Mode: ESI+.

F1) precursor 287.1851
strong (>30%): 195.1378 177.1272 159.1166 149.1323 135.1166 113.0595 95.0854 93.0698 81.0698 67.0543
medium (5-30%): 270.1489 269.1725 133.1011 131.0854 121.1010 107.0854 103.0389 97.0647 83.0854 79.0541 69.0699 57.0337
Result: The ion is C15H27O5+. Estimated probability 0.97. Retention time: 4.5 min.
Peaks:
- 195.1378 C12H19O2+ (loss of C3H8O3)
- 177.1272 C12H17O+
- 159.1166 C12H15+
- 149.1323 C11H17+
- 135.1166 C10H15+
- 133.1011 C10H13+
- 131.0854 C10H11+
- 113.0595 C6H9O2+
- 107.0854 C8H11+
- 103.0389 C4H7O3+
- 97.0647 C6H9O+
- 95.0854 C7H11+
- 93.0698 C7H9+
- 83.0854 C6H11+
- 81.0698 C6H9+
- 79.0541 C6H7+
- 69.0699 C5H9+
- 67.0543 C5H7+
- 57.0337 C3H5O+

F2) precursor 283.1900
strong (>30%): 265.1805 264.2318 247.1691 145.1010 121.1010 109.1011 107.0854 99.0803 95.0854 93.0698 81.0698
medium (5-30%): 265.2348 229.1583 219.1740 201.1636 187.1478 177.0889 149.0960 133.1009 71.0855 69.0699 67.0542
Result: The ion is C16H27O4+. Estimated probability 1.00. Retention time: 4.8 min.
Peaks:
- 265.1805 C16H25O3+ (loss of H2O)
- 247.1691 C16H23O2+ (loss of 2 H2O)
- 229.1583 C16H21O+ (loss of 3 H2O)
- 219.1740 C15H23O+ (loss of CH2O2 + H2O)
- 201.1636 C15H21+ (loss of CH6O4)
- 187.1478 C14H19+ (loss of C2H8O4)
- 149.0960 C10H13O+
- 145.1010 C11H13+
- 133.1009 C10H13+
- 109.1011 C8H13+
- 107.0854 C8H11+
- 99.0803 C6H11O+
- 95.0854 C7H11+
- 93.0698 C7H9+
- 81.0698 C6H9+
- 71.0855 C5H11+
- 69.0699 C5H9+
- 67.0542 C5H7+

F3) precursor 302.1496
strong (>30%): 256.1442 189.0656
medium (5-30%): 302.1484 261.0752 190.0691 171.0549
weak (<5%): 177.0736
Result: Likely formula C16H19N3O3 ([M+H]+, ion C16H20N3O3+). Class: Carboxylic acids and derivatives. Estimated probability 0.92. Retention time: 4.7 min.
Peaks:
- 302.1484 C16H20N3O3+ precursor
- 256.1442 C15H18N3O+ (loss of CH2O2)
- 189.0656 C10H9N2O2+
- 171.0549 C10H7N2O+

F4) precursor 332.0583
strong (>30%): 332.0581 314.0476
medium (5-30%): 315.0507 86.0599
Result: Best ion formula, uncertain: C16H14NO5S+. Estimated probability 0.51. Retention time: 4.6 min.
Chance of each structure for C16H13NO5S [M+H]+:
- Altenusinoide B, COc1cc(O)c(C(=O)O)c(-c2cc(O)c3ncsc3c2C)c1: 0.17
- Altenusinoide A, COc1cc(O)c(C(=O)O)c(-c2c(C)cc(O)c3ncsc23)c1: 0.10
- something else: 0.73
Peaks:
- 332.0581 C16H14NO5S+ precursor
- 314.0476 C16H12NO4S+ (loss of H2O)
- 86.0599 C4H8NO+

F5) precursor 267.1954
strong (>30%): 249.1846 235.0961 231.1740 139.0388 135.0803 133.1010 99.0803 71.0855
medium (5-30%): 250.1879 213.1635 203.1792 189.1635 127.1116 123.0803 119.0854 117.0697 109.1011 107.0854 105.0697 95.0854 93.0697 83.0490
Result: Likely formula C16H26O3 ([M+H]+, ion C16H27O3+). Estimated probability 0.79. Retention time: 4.6 min.
Peaks:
- 249.1846 C16H25O2+ (loss of H2O)
- 231.1740 C16H23O+ (loss of 2 H2O)
- 213.1635 C16H21+ (loss of 3 H2O)
- 203.1792 C15H23+ (loss of CH2O2 + H2O)
- 189.1635 C14H21+ (loss of C2H6O3)
- 139.0388 C7H7O3+
- 135.0803 C9H11O+
- 133.1010 C10H13+
- 127.1116 C8H15O+
- 123.0803 C8H11O+
- 119.0854 C9H11+
- 117.0697 C9H9+
- 109.1011 C8H13+
- 107.0854 C8H11+
- 105.0697 C8H9+
- 99.0803 C6H11O+
- 95.0854 C7H11+
- 93.0697 C7H9+
- 83.0490 C5H7O+
- 71.0855 C5H11+

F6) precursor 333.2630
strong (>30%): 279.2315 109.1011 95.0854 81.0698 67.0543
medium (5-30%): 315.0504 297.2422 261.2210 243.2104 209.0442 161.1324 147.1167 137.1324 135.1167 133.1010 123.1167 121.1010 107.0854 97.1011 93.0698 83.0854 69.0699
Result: Likely formula C18H36O5 ([M+H]+, ion C18H37O5+). Class: Fatty Acyls. Estimated probability 0.98. Retention time: 4.6 min.
Peaks:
- 297.2422 C18H33O3+ (loss of 2 H2O)
- 279.2315 C18H31O2+ (loss of 3 H2O)
- 261.2210 C18H29O+ (loss of H8O4)
- 243.2104 C18H27+ (loss of H10O5)
- 161.1324 C12H17+
- 147.1167 C11H15+
- 137.1324 C10H17+
- 135.1167 C10H15+
- 133.1010 C10H13+
- 123.1167 C9H15+
- 109.1011 C8H13+
- 107.0854 C8H11+
- 97.1011 C7H13+
- 95.0854 C7H11+
- 93.0698 C7H9+
- 83.0854 C6H11+
- 81.0698 C6H9+
- 69.0699 C5H9+
- 67.0543 C5H7+

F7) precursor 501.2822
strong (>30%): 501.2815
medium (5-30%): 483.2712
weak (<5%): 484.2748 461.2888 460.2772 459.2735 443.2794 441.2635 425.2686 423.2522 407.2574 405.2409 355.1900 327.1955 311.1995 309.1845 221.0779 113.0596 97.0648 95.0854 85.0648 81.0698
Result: Likely formula C27H42O7 ([M+Na]+, ion C27H42NaO7+). Estimated probability 0.98. Retention time: 4.6 min.
Peaks:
- 501.2815 C27H42NaO7+ precursor
- 483.2712 C27H40NaO6+ (loss of H2O)
- 461.2888 C27H41O6+ (loss of HNaO)
- 459.2735 C27H39O6+ (loss of H3NaO)
- 443.2794 C27H39O5+ (loss of H3NaO2)
- 441.2635 C27H37O5+ (loss of H5NaO2)
- 425.2686 C27H37O4+ (loss of H5NaO3)
- 423.2522 C27H35O4+ (loss of H7NaO3)
- 407.2574 C27H35O3+ (loss of H7NaO4)
- 327.1955 C21H27O3+
- 311.1995 C21H27O2+
- 221.0779 C10H14NaO4+
- 113.0596 C6H9O2+
- 97.0648 C6H9O+
- 95.0854 C7H11+
- 85.0648 C5H9O+
- 81.0698 C6H9+

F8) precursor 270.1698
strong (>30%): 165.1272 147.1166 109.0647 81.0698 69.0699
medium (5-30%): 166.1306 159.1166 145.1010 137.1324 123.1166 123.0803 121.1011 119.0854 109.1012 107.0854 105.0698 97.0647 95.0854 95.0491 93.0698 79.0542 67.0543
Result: The ion is C14H24NO4+. Estimated probability 1.00. Retention time: 5.0 min.
Peaks:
- 165.1272 C11H17O+
- 159.1166 C12H15+
- 147.1166 C11H15+
- 145.1010 C11H13+
- 137.1324 C10H17+
- 123.1166 C9H15+
- 123.0803 C8H11O+
- 119.0854 C9H11+
- 109.1012 C8H13+
- 109.0647 C7H9O+
- 107.0854 C8H11+
- 105.0698 C8H9+
- 97.0647 C6H9O+
- 95.0854 C7H11+
- 95.0491 C6H7O+
- 93.0698 C7H9+
- 81.0698 C6H9+
- 79.0542 C6H7+
- 69.0699 C5H9+
- 67.0543 C5H7+

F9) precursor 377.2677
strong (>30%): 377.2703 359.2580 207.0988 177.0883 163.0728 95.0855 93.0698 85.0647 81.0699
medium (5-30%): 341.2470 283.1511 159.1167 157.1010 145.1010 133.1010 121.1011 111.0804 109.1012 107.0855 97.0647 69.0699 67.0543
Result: The ion is C23H37O4+. Estimated probability 1.00. Retention time: 4.6 min.
Peaks:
- 377.2703 C23H37O4+ precursor
- 359.2580 C23H35O3+ (loss of H2O)
- 341.2470 C23H33O2+ (loss of 2 H2O)
- 159.1167 C12H15+
- 157.1010 C12H13+
- 145.1010 C11H13+
- 133.1010 C10H13+
- 111.0804 C7H11O+
- 109.1012 C8H13+
- 107.0855 C8H11+
- 97.0647 C6H9O+
- 95.0855 C7H11+
- 93.0698 C7H9+
- 85.0647 C5H9O+
- 81.0699 C6H9+
- 69.0699 C5H9+
- 67.0543 C5H7+

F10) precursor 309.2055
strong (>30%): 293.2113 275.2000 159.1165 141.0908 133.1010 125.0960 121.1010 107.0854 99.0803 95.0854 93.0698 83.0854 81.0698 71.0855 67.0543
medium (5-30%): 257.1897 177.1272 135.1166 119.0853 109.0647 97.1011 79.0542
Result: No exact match. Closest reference: FA 18:2;O3 ([M+H-2H2O]+ 293.2111), shifted by +15.9949 (+O). 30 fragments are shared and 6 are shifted. Ion formula C18H29O4+. Reads as an extra oxygen (hydroxylated or oxidized form). Treat the relationship as a lead only. Retention time: 5.1 min.
Peaks:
- 177.1272 C12H17O+
- 159.1165 C12H15+
- 141.0908 C8H13O2+
- 135.1166 C10H15+
- 133.1010 C10H13+
- 125.0960 C8H13O+
- 119.0853 C9H11+
- 109.0647 C7H9O+
- 107.0854 C8H11+
- 99.0803 C6H11O+
- 97.1011 C7H13+
- 95.0854 C7H11+
- 93.0698 C7H9+
- 83.0854 C6H11+
- 81.0698 C6H9+
- 79.0542 C6H7+
- 67.0543 C5H7+

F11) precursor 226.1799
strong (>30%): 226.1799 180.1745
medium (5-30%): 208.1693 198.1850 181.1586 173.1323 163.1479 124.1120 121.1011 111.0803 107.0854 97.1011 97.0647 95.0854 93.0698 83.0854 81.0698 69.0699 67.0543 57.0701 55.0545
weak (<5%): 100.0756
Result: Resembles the [M+H-H2O]+ spectrum of FA 13:1;O2 (m/z 227.1642); the precursor differs by +HN -O. 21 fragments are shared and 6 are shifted. That gives C13H24NO2+. The link is tentative. Retention time: 4.5 min.
Peaks:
- 226.1799 C13H24NO2+ precursor
- 181.1586 C12H21O+ (loss of CH3NO)
- 180.1745 C12H22N+ (loss of CH2O2)
- 163.1479 C12H19+ (loss of CH5NO2)
- 124.1120 C8H14N+
- 111.0803 C7H11O+
- 107.0854 C8H11+
- 100.0756 C5H10NO+
- 97.1011 C7H13+
- 97.0647 C6H9O+
- 95.0854 C7H11+
- 93.0698 C7H9+
- 83.0854 C6H11+
- 81.0698 C6H9+
- 69.0699 C5H9+
- 67.0543 C5H7+
- 57.0701 C4H9+
- 55.0545 C4H7+

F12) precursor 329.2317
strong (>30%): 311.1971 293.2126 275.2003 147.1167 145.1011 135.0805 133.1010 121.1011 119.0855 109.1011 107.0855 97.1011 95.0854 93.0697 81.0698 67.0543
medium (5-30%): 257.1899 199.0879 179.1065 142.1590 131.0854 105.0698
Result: The ion is C18H33O5+. Estimated probability 1.00. Retention time: 4.5 min.
Peaks:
- 275.2003 C18H27O2+ (loss of 3 H2O)
- 257.1899 C18H25O+ (loss of H8O4)
- 179.1065 C11H15O2+
- 147.1167 C11H15+
- 145.1011 C11H13+
- 135.0805 C9H11O+
- 133.1010 C10H13+
- 131.0854 C10H11+
- 119.0855 C9H11+
- 109.1011 C8H13+
- 107.0855 C8H11+
- 105.0698 C8H9+
- 97.1011 C7H13+
- 95.0854 C7H11+
- 93.0697 C7H9+
- 81.0698 C6H9+
- 67.0543 C5H7+

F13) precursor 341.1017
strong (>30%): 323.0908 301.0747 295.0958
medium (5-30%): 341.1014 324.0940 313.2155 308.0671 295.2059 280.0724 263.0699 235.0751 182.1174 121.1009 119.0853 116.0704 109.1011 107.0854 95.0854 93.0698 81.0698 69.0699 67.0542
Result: Likely formula C19H16O6 ([M+H]+, ion C19H17O6+). Estimated probability 0.91. Retention time: 5.0 min.
Peaks:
- 341.1014 C19H17O6+ precursor
- 323.0908 C19H15O5+ (loss of H2O)
- 308.0671 C18H12O5+•
- 295.0958 C18H15O4+ (loss of CH2O2)
- 263.0699 C17H11O3+ (loss of C2H6O3)
- 235.0751 C16H11O2+
- 119.0853 C9H11+
- 107.0854 C8H11+
- 95.0854 C7H11+
- 93.0698 C7H9+
- 81.0698 C6H9+
- 69.0699 C5H9+
- 67.0542 C5H7+

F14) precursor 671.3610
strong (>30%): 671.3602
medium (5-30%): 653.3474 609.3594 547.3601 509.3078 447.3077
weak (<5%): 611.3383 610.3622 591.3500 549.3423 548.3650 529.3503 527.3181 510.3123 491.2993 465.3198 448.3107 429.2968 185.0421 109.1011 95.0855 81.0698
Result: Likely formula C32H56O13 ([M+Na]+, ion C32H56NaO13+). Estimated probability 0.96. Retention time: 5.0 min.
Peaks:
- 671.3602 C32H56NaO13+ precursor
- 611.3383 C30H52NaO11+ (loss of C2H4O2)
- 609.3594 C31H54NaO10+ (loss of CH2O3)
- 591.3500 C31H52NaO9+ (loss of CH4O4)
- 549.3423 C31H49O8+
- 547.3601 C30H52NaO7+
- 529.3503 C30H50NaO6+
- 527.3181 C26H48NaO9+
- 509.3078 C26H46NaO8+
- 447.3077 C25H44NaO5+
- 429.2968 C25H42NaO4+
- 185.0421 C6H10NaO5+
- 109.1011 C8H13+
- 95.0855 C7H11+
- 81.0698 C6H9+

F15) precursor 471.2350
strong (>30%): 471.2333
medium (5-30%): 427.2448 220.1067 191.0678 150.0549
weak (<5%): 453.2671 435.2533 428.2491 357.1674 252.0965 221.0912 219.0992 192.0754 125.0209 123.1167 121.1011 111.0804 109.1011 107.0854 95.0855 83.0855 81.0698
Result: Likely formula C25H36O7 ([M+Na]+, ion C25H36NaO7+). Estimated probability 0.97. Retention time: 4.7 min.
Peaks:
- 471.2333 C25H36NaO7+ precursor
- 427.2448 C24H36NaO5+ (loss of CO2)
- 357.1674 C19H26NaO5+
- 219.0992 C11H16NaO3+
- 191.0678 C9H12NaO3+
- 125.0209 C4H6NaO3+
- 123.1167 C9H15+
- 111.0804 C7H11O+
- 109.1011 C8H13+
- 107.0854 C8H11+
- 95.0855 C7H11+
- 83.0855 C6H11+
- 81.0698 C6H9+

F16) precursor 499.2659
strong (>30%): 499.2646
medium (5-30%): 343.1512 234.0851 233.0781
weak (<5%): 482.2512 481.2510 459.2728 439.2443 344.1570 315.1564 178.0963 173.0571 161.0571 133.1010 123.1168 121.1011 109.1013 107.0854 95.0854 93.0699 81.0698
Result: Likely formula C27H40O7 ([M+Na]+, ion C27H40NaO7+). Estimated probability 0.95. Retention time: 5.0 min.
Chance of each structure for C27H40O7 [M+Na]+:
- asnovolin I, COC(=O)CCC1(C)C(C(C)(C)O)CCC(C)C12CC1(C)C(C)=C(C(=O)OC)C(=O)C(C)=C1O2: 0.13
- something else: 0.87
Peaks:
- 499.2646 C27H40NaO7+ precursor
- 439.2443 C25H36NaO5+ (loss of C2H4O2)
- 343.1512 C18H24NaO5+
- 315.1564 C17H24NaO4+
- 234.0851 C11H15NaO4+•
- 233.0781 C11H14NaO4+
- 173.0571 C9H10NaO2+
- 161.0571 C8H10NaO2+
- 133.1010 C10H13+
- 123.1168 C9H15+
- 109.1013 C8H13+
- 107.0854 C8H11+
- 95.0854 C7H11+
- 93.0699 C7H9+
- 81.0698 C6H9+

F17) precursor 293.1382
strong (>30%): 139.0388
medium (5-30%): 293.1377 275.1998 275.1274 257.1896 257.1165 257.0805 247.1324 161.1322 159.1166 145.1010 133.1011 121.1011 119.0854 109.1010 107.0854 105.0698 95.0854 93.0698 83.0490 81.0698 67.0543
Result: The ion is C16H21O5+. Estimated probability 0.98. Retention time: 4.6 min.
Peaks:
- 293.1377 C16H21O5+ precursor
- 275.1274 C16H19O4+ (loss of H2O)
- 257.1165 C16H17O3+ (loss of 2 H2O)
- 247.1324 C15H19O3+ (loss of CH2O2)
- 161.1322 C12H17+
- 159.1166 C12H15+
- 145.1010 C11H13+
- 139.0388 C7H7O3+
- 133.1011 C10H13+
- 119.0854 C9H11+
- 109.1010 C8H13+
- 107.0854 C8H11+
- 105.0698 C8H9+
- 95.0854 C7H11+
- 93.0698 C7H9+
- 83.0490 C5H7O+
- 81.0698 C6H9+
- 67.0543 C5H7+

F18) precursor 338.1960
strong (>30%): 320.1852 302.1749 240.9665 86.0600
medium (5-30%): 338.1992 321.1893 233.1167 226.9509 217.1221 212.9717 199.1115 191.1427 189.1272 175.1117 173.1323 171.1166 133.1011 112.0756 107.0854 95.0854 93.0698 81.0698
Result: The ion is C18H28NO5+. Estimated probability 1.00. Retention time: 4.6 min.
Peaks:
- 338.1992 C18H28NO5+ precursor
- 320.1852 C18H26NO4+ (loss of H2O)
- 302.1749 C18H24NO3+ (loss of 2 H2O)
- 233.1167 C14H17O3+
- 217.1221 C14H17O2+
- 191.1427 C13H19O+
- 189.1272 C13H17O+
- 175.1117 C12H15O+
- 173.1323 C13H17+
- 171.1166 C13H15+
- 133.1011 C10H13+
- 112.0756 C6H10NO+
- 107.0854 C8H11+
- 95.0854 C7H11+
- 93.0698 C7H9+
- 86.0600 C4H8NO+
- 81.0698 C6H9+

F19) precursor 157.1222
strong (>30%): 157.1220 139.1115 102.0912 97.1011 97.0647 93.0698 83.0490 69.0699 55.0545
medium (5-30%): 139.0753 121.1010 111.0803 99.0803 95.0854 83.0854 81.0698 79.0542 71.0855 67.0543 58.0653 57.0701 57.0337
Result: Likely formula C9H16O2 ([M+H]+, ion C9H17O2+). Estimated probability 0.95. Retention time: 4.9 min.
Peaks:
- 157.1220 C9H17O2+ precursor
- 139.1115 C9H15O+ (loss of H2O)
- 111.0803 C7H11O+ (loss of C2H6O)
- 99.0803 C6H11O+ (loss of C3H6O)
- 97.1011 C7H13+ (loss of C2H4O2)
- 97.0647 C6H9O+ (loss of C3H8O)
- 95.0854 C7H11+ (loss of C2H6O2)
- 93.0698 C7H9+ (loss of C2H8O2)
- 83.0854 C6H11+ (loss of C3H6O2)
- 83.0490 C5H7O+ (loss of C4H10O)
- 81.0698 C6H9+ (loss of C3H8O2)
- 79.0542 C6H7+ (loss of C3H10O2)
- 71.0855 C5H11+ (loss of C4H6O2)
- 69.0699 C5H9+ (loss of C4H8O2)
- 67.0543 C5H7+ (loss of C4H10O2)
- 57.0701 C4H9+
- 57.0337 C3H5O+
- 55.0545 C4H7+

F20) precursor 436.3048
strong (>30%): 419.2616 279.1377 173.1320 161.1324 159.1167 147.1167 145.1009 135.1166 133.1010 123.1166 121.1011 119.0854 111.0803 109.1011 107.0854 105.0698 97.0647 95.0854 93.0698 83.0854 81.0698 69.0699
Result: Likely formula C25H38O5 ([M+NH4]+, ion C25H42NO5+). Class: Prenol lipids. Estimated probability 0.98. Retention time: 4.8 min.
Peaks:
- 173.1320 C13H17+
- 161.1324 C12H17+
- 159.1167 C12H15+
- 147.1167 C11H15+
- 145.1009 C11H13+
- 135.1166 C10H15+
- 133.1010 C10H13+
- 123.1166 C9H15+
- 119.0854 C9H11+
- 111.0803 C7H11O+
- 109.1011 C8H13+
- 107.0854 C8H11+
- 105.0698 C8H9+
- 97.0647 C6H9O+
- 95.0854 C7H11+
- 93.0698 C7H9+
- 83.0854 C6H11+
- 81.0698 C6H9+
- 69.0699 C5H9+

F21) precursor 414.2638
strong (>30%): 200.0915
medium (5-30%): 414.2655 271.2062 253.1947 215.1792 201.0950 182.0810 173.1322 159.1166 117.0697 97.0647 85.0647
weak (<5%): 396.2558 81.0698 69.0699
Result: The ion is C25H36NO4+. Estimated probability 1.00. Retention time: 4.9 min.
Peaks:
- 414.2655 C25H36NO4+ precursor
- 271.2062 C19H27O+
- 253.1947 C19H25+
- 215.1792 C16H23+
- 200.0915 C9H14NO4+
- 182.0810 C9H12NO3+
- 173.1322 C13H17+
- 159.1166 C12H15+
- 117.0697 C9H9+
- 97.0647 C6H9O+
- 85.0647 C5H9O+
- 81.0698 C6H9+
- 69.0699 C5H9+

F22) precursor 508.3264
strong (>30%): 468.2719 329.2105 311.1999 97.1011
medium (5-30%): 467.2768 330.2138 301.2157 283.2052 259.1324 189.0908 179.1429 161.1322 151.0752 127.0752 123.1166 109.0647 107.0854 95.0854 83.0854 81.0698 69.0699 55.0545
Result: Likely formula C28H42O7 ([M+NH4]+, ion C28H46NO7+). Estimated probability 0.97. Retention time: 4.9 min.
Peaks:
- 329.2105 C21H29O3+
- 301.2157 C20H29O2+
- 283.2052 C20H27O+
- 259.1324 C16H19O3+
- 189.0908 C12H13O2+
- 179.1429 C12H19O+
- 161.1322 C12H17+
- 151.0752 C9H11O2+
- 127.0752 C7H11O2+
- 123.1166 C9H15+
- 109.0647 C7H9O+
- 107.0854 C8H11+
- 97.1011 C7H13+
- 95.0854 C7H11+
- 83.0854 C6H11+
- 81.0698 C6H9+
- 69.0699 C5H9+
- 55.0545 C4H7+

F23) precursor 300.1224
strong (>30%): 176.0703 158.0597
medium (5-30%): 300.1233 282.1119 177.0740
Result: Likely formula C17H17NO4 ([M+H]+, ion C17H18NO4+). Estimated probability 0.90. Retention time: 4.8 min.
Peaks:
- 300.1233 C17H18NO4+ precursor
- 282.1119 C17H16NO3+ (loss of H2O)
- 176.0703 C10H10NO2+
- 158.0597 C10H8NO+

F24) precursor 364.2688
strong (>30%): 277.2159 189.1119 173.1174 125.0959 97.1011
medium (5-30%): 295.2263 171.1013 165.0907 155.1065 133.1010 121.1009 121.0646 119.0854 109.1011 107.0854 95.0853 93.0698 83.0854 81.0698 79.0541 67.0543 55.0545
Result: Likely formula C18H34O6 ([M+NH4]+, ion C18H38NO6+). Estimated probability 0.94. Retention time: 4.9 min.
Peaks:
- 189.1119 C9H17O4+
- 173.1174 C9H17O3+
- 171.1013 C9H15O3+
- 165.0907 C10H13O2+
- 155.1065 C9H15O2+
- 133.1010 C10H13+
- 125.0959 C8H13O+
- 121.0646 C8H9O+
- 119.0854 C9H11+
- 109.1011 C8H13+
- 107.0854 C8H11+
- 97.1011 C7H13+
- 95.0853 C7H11+
- 93.0698 C7H9+
- 83.0854 C6H11+
- 81.0698 C6H9+
- 79.0541 C6H7+
- 67.0543 C5H7+
- 55.0545 C4H7+

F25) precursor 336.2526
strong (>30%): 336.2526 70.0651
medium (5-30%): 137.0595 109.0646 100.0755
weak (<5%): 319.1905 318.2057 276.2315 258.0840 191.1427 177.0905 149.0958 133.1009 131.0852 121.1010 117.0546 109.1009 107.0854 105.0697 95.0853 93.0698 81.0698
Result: The ion is C20H34NO3+. Estimated probability 0.99. Retention time: 4.7 min.
Peaks:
- 336.2526 C20H34NO3+ precursor
- 276.2315 C18H30NO+ (loss of C2H4O2)
- 191.1427 C13H19O+
- 177.0905 C11H13O2+
- 149.0958 C10H13O+
- 137.0595 C8H9O2+
- 133.1009 C10H13+
- 131.0852 C10H11+
- 117.0546 C5H9O3+
- 109.1009 C8H13+
- 109.0646 C7H9O+
- 107.0854 C8H11+
- 105.0697 C8H9+
- 100.0755 C5H10NO+
- 95.0853 C7H11+
- 93.0698 C7H9+
- 81.0698 C6H9+
- 70.0651 C4H8N+

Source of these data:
Organism: Alternaria
Mass spectrometer: Q Exactive
Method: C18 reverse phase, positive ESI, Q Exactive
Extract: ethyl acetate
Time: 3 weeks
Material: fungal culture extract
Title: Chemical and Genetic Fungal Diversity
